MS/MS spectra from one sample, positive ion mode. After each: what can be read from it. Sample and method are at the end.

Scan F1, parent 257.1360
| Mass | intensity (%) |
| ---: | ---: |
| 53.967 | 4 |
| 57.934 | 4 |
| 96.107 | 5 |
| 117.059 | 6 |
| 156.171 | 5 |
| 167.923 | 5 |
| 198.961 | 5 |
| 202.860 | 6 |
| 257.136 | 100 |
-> Unassigned. It comes off at 2036 s.

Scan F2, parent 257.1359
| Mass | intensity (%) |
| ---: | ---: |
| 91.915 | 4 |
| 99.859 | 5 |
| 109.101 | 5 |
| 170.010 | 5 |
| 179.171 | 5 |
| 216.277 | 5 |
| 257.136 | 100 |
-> Unassigned. It comes off at 2015 s.

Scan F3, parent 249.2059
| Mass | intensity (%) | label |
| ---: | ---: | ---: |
| 57.070 | 12 | C4H9+ |
| 59.049 | 100 | C3H7O+ |
| 84.057 | 6 |  |
| 115.112 | 24 | C7H15O+ |
| 117.091 | 11 | C6H13O2+ |
| 163.878 | 7 |  |
| 173.154 | 11 | C10H21O2+ |
| 215.797 | 6 |  |
| 220.126 | 12 |  |
-> C13H29O4+; most likely C13H28O4 as [M+H]+. No structure assigned. Class: Organooxygen compounds. It comes off at 2064 s.
Chance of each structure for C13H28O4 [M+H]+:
  Tri(propylene glycol) butyl ether, CCCCOCC(C)OCC(C)OCC(C)O, p=0.11
  2-[2-(2-butoxypropoxy)propoxy]propan-1-ol, CCCCOC(C)COC(C)COC(C)CO, p=0.04
  3-[3-(3-butoxypropoxy)propoxy]propan-1-ol, CCCCOCCCOCCCOCCCO, p=0.03
  none of these, p=0.82

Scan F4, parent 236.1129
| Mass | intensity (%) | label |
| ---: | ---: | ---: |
| 70.934 | 6 |  |
| 98.859 | 6 |  |
| 121.064 | 8 | C8H9O+ |
| 132.177 | 7 |  |
| 159.065 | 100 | C7H11O4+ |
| 161.076 | 6 |  |
| 164.968 | 6 |  |
| 219.047 | 17 |  |
| 219.898 | 11 |  |
-> Composition C9H18NO6+; not identified further. It comes off at 2077 s.
Chance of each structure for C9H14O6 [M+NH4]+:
  triacetin, CC(=O)OCC(COC(C)=O)OC(C)=O, p=0.47
  none of these, p=0.53

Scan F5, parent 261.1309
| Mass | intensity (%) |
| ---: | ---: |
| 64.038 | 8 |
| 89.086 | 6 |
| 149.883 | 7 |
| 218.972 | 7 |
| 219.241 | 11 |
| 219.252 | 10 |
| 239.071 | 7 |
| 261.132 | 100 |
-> No annotation. It comes off at 2027 s.

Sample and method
Source given for the study: environmental samples
Study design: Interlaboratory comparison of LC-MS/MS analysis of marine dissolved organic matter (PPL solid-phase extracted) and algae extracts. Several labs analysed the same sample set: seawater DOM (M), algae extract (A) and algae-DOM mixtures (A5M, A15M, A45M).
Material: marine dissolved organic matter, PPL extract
Extract: PPL solid-phase extraction
Method: laboratory 24
Project: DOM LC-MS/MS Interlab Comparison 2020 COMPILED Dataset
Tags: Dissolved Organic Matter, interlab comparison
